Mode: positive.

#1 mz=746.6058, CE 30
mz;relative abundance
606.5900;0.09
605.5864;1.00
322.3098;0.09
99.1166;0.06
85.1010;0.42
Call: Ion formula C42H85NO7P+; adduct and structure open. Class: Glycerophospholipids. (p = 1.00). It comes off at 17.6 min.
Peak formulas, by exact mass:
  85.1010 C6H13+
  99.1166 C7H15+
  322.3098 C21H40NO+
  605.5864 C40H77O3+

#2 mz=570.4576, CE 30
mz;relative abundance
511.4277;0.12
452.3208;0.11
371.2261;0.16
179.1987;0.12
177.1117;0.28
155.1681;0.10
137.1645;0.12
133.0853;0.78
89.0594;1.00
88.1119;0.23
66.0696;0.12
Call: Ion formula C29H64NO9+; adduct and structure open. Class: Organooxygen compounds. (p = 0.97). It comes off at 17.6 min.
Peak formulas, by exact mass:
  89.0594 C4H9O2+
  133.0853 C6H13O3+
  177.1117 C8H17O4+
  371.2261 C16H35O9+

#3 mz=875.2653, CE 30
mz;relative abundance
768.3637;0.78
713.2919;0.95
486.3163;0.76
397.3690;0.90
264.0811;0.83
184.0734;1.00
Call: Unassigned. It comes off at 17.6 min.

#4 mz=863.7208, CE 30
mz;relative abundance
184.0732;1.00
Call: Ion formula C48H100N2O8P+; adduct and structure open. (p = 0.97). It comes off at 17.7 min.
Peak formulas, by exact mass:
  184.0732 C5H15NO4P+

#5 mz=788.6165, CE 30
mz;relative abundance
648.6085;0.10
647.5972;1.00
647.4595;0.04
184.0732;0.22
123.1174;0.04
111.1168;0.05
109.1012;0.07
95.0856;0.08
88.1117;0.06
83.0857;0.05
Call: Ion formula C44H87NO8P+; adduct and structure open. Class: Glycerophospholipids. (p = 1.00). It comes off at 17.6 min.
Peak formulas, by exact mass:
  83.0857 C6H11+
  88.1117 C5H14N+
  95.0856 C7H11+
  109.1012 C8H13+
  111.1168 C8H15+
  123.1174 C9H15+
  184.0732 C5H15NO4P+
  647.5972 C42H79O4+

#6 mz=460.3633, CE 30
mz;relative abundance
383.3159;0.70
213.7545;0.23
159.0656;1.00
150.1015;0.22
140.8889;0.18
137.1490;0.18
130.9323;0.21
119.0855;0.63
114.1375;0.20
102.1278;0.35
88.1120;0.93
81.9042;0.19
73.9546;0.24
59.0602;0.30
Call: Ion formula C25H50NO6+; adduct and structure open. (p = 0.96). It comes off at 17.6 min.
Peak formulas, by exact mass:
  119.0855 C9H11+
  159.0656 C7H11O4+
  383.3159 C23H43O4+ (loss of C2H7NO2)

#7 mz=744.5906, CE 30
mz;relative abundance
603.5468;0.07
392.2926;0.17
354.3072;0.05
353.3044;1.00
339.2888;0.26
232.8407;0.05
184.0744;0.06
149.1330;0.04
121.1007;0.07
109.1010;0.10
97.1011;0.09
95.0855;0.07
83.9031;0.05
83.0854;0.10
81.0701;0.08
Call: Ion formula C42H83NO7P+; adduct and structure open. Class: Glycerophospholipids. (p = 1.00). It comes off at 17.5 min.
Peak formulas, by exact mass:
  81.0701 C6H9+
  83.0854 C6H11+
  95.0855 C7H11+
  97.1011 C7H13+
  109.1010 C8H13+
  121.1007 C9H13+
  149.1330 C11H17+
  184.0744 C12H10NO+
  339.2888 C21H39O3+
  353.3044 C22H41O3+
  392.2926 C20H43NO4P+
  603.5468 C36H76O4P+

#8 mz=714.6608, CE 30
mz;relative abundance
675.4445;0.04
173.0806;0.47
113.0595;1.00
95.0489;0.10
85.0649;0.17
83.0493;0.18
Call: C43H88NO6+ fits the precursor and fragments; [M+NH4]+ of C43H84O6. Structure not assigned. It comes off at 17.5 min.
Peak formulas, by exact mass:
  83.0493 C5H7O+
  85.0649 C5H9O+
  95.0489 C6H7O+
  113.0595 C6H9O2+
  173.0806 C8H13O4+

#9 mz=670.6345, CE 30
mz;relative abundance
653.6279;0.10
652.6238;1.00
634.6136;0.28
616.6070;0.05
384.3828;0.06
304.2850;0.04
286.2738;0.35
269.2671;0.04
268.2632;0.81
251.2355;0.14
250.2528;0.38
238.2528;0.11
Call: C41H84NO5+; most likely C41H83NO5 as [M+H]+. No structure assigned. (p = 0.99). It comes off at 17.7 min.
Peak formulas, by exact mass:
  238.2528 C16H32N+
  250.2528 C17H32N+
  268.2632 C17H34NO+
  286.2738 C17H36NO2+
  304.2850 C17H38NO3+
  384.3828 C24H50NO2+
  634.6136 C41H80NO3+ (loss of 2 H2O)
  652.6238 C41H82NO4+ (loss of H2O)

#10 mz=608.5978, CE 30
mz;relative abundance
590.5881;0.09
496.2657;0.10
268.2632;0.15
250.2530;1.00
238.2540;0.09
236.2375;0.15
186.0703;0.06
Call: Ion formula C39H78NO3+; adduct and structure open. Class: Sphingolipids. (p = 1.00). It comes off at 17.6 min.
Peak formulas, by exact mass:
  236.2375 C16H30N+
  250.2530 C17H32N+
  268.2632 C17H34NO+

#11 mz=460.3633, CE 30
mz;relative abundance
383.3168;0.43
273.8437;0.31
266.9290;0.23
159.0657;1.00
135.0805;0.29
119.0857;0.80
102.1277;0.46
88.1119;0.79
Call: Ion formula C25H50NO6+; adduct and structure open. (p = 0.96). It comes off at 17.7 min.
Peak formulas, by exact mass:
  119.0857 C9H11+
  135.0805 C9H11O+
  159.0657 C7H11O4+

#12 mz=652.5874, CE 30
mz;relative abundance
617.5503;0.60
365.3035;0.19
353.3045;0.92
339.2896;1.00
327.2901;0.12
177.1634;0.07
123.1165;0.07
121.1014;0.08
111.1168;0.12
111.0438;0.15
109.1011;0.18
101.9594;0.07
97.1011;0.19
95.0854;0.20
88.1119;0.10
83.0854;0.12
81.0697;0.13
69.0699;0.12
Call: Ion formula C40H78NO5+; adduct and structure open. Class: Glycerolipids. (p = 1.00). It comes off at 17.6 min.
Peak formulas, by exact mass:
  69.0699 C5H9+
  81.0697 C6H9+
  83.0854 C6H11+
  95.0854 C7H11+
  97.1011 C7H13+
  109.1011 C8H13+
  111.0438 C6H7O2+
  111.1168 C8H15+
  121.1014 C9H13+
  123.1165 C9H15+
  177.1634 C13H21+
  339.2896 C21H39O3+
  353.3045 C22H41O3+
  365.3035 C23H41O3+
  617.5503 C40H73O4+ (loss of H2O + NH3)

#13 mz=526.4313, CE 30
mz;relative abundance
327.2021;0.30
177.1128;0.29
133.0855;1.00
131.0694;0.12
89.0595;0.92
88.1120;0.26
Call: Ion formula C27H60NO8+; adduct and structure open. Class: Organooxygen compounds. (p = 0.99). It comes off at 17.6 min.
Peak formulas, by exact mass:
  131.0694 C6H11O3+

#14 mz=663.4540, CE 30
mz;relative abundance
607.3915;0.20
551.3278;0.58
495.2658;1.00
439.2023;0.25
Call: Neutral formula C42H63O4P ([M+H]+); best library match Tris(2,4-di-tert-butylphenyl)phosphate, SMILES CC(C)(C)c1ccc(OP(=O)(Oc2ccc(C(C)(C)C)cc2C(C)(C)C)Oc2ccc(C(C)(C)C)cc2C(C)(C)C)c(C(C)(C)C)c1. Belongs to Organic acids and derivatives > Organic phosphoric acids and derivatives. It comes off at 17.6 min.
Peak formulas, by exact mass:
  439.2023 C26H32O4P+
  495.2658 C30H40O4P+
  551.3278 C34H48O4P+
  607.3915 C38H56O4P+ (loss of C4H8)

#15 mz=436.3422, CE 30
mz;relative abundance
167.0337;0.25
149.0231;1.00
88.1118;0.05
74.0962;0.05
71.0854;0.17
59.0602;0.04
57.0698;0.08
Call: C26H46NO4+; most likely C26H42O4 as [M+NH4]+. No structure assigned. Class: Benzene and substituted derivatives. (p = 0.97). It comes off at 17.6 min.
Peak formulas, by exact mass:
  57.0698 C4H9+
  71.0854 C5H11+
  149.0231 C8H5O3+
  167.0337 C8H7O4+

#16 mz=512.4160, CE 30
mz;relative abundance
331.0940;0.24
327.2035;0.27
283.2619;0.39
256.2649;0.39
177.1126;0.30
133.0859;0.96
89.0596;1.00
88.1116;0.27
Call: Ion formula C26H58NO8+; adduct and structure open. Class: Organooxygen compounds. (p = 0.99). It comes off at 17.5 min.
Peak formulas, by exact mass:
  89.0596 C4H9O2+
  133.0859 C6H13O3+
  177.1126 C8H17O4+

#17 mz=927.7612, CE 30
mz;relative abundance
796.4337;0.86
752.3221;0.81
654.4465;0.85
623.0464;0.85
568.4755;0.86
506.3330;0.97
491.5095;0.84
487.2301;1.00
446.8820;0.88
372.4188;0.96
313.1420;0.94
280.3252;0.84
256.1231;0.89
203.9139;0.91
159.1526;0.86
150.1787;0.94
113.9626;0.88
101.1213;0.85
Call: Unknown. It comes off at 17.6 min.

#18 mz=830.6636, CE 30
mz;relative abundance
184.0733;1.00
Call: Ion formula C47H93NO8P+; adduct and structure open. Class: Glycerophospholipids. (p = 1.00). It comes off at 17.6 min.
Peak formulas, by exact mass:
  184.0733 C5H15NO4P+

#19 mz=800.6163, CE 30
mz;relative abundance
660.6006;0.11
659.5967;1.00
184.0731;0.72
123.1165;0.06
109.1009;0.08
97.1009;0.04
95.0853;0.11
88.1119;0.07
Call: Ion formula C45H87NO8P+; adduct and structure open. Class: Glycerophospholipids. (p = 1.00). It comes off at 17.6 min.
Peak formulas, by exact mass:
  88.1119 C5H14N+
  95.0853 C7H11+
  97.1009 C7H13+
  109.1009 C8H13+
  123.1165 C9H15+
  184.0731 C5H15NO4P+
  659.5967 C43H79O4+

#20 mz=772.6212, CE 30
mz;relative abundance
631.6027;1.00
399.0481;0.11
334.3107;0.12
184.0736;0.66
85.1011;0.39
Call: Ion formula C44H87NO7P+; adduct and structure open. Class: Glycerophospholipids. (p = 0.95). It comes off at 17.6 min.
Peak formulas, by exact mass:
  85.1011 C6H13+
  184.0736 C5H15NO4P+
  334.3107 C22H40NO+
  631.6027 C42H79O3+

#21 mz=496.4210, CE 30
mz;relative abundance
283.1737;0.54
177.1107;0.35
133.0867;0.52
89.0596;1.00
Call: C26H58NO7+; most likely C26H54O7 as [M+NH4]+. No structure assigned. Class: Organooxygen compounds. (p = 0.92). It comes off at 17.6 min.
Peak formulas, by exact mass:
  283.1737 C12H27O7+
Chance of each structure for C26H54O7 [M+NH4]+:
  3,6,9,12,15,18-Hexaoxadotriacontan-1-ol, CCCCCCCCCCCCCCOCCOCCOCCOCCOCCOCCO, p=0.30
  CCCCCCCCCCCCC(C)OCCOCCOCCOCCOCCOCCO (in silico), p=0.07
  other, p=0.63

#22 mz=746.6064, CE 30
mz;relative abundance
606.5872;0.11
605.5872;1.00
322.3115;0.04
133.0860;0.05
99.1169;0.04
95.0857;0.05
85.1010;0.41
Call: Ion formula C42H85NO7P+; adduct and structure open. Class: Glycerophospholipids. (p = 1.00). It comes off at 17.5 min.
Peak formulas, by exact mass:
  85.1010 C6H13+
  95.0857 C7H11+
  99.1169 C7H15+
  605.5872 C40H77O3+

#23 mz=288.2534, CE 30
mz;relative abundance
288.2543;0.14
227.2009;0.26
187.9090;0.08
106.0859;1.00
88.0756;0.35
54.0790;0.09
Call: [M+H]+ of C16H33NO3: Lauryl diethanolamide, CCCCCCCCCCCC(=O)N(CCO)CCO, or an isomer much like it. Class: Fatty Acyls. (p = 0.99). It comes off at 17.7 min.
Peak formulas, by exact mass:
  88.0756 C4H10NO+
  106.0859 C4H12NO2+
  227.2009 C14H27O2+ (loss of C2H7NO)
  288.2543 precursor
Chance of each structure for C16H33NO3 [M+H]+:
  Lauryl diethanolamide, CCCCCCCCCCCC(=O)N(CCO)CCO, p=0.16
  other, p=0.84

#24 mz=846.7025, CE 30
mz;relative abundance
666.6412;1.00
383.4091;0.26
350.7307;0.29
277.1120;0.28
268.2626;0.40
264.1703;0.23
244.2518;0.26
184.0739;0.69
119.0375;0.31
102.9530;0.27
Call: No confident match or formula. It comes off at 17.6 min.

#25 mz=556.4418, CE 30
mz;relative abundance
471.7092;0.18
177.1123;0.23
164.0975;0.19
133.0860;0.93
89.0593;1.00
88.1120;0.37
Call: Ion formula C28H62NO9+; adduct and structure open. Class: Organooxygen compounds. (p = 1.00). It comes off at 17.6 min.
Peak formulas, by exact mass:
  89.0593 C4H9O2+
  133.0860 C6H13O3+
  177.1123 C8H17O4+

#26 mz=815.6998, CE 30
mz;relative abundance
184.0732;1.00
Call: C47H96N2O6P+; most likely C47H95N2O6P as [M+H]+. No structure assigned. Class: Sphingolipids. (p = 0.95). It comes off at 17.7 min.
Peak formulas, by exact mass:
  184.0732 C5H15NO4P+

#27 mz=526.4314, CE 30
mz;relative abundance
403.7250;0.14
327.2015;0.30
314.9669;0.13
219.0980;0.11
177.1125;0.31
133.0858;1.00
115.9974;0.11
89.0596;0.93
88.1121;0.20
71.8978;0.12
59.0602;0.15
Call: Ion formula C27H60NO8+; adduct and structure open. Class: Organooxygen compounds. (p = 0.94). It comes off at 17.7 min.
Peak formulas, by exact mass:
  327.2015 C14H31O8+

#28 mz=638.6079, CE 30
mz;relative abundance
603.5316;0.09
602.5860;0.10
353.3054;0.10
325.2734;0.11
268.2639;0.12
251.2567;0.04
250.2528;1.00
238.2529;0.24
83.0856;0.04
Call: Ion formula C40H80NO4+; adduct and structure open. (p = 1.00). It comes off at 17.6 min.
Peak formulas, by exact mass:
  83.0856 C6H11+
  238.2529 C16H32N+
  250.2528 C17H32N+
  268.2639 C17H34NO+
  325.2734 C20H37O3+
  353.3054 C22H41O3+
  602.5860 C40H76NO2+ (loss of 2 H2O)

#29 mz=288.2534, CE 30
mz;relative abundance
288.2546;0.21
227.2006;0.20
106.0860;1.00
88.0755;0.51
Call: [M+H]+ of C16H33NO3: Lauryl diethanolamide, CCCCCCCCCCCC(=O)N(CCO)CCO, or an isomer much like it. Class: Fatty Acyls. (p = 0.99). It comes off at 17.6 min.
Peak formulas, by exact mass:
  88.0755 C4H10NO+
  106.0860 C4H12NO2+
  227.2006 C14H27O2+ (loss of C2H7NO)
  288.2546 precursor
Chance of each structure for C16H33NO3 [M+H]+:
  Lauryl diethanolamide, CCCCCCCCCCCC(=O)N(CCO)CCO, p=0.16
  other, p=0.84

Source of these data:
Sample origin: Caenorhabditis elegans
Instrument: Thermo Orbitrap ID-X Tribrid
Time: day 1 adult
Method: positive mode lipidomics, C18
Material: whole worms (day 1 adults)
Genotype: wild type
Medium: NGM plates with OP50, 51 mM NaCl
Run details: sample source: C.Elegans tissue
Data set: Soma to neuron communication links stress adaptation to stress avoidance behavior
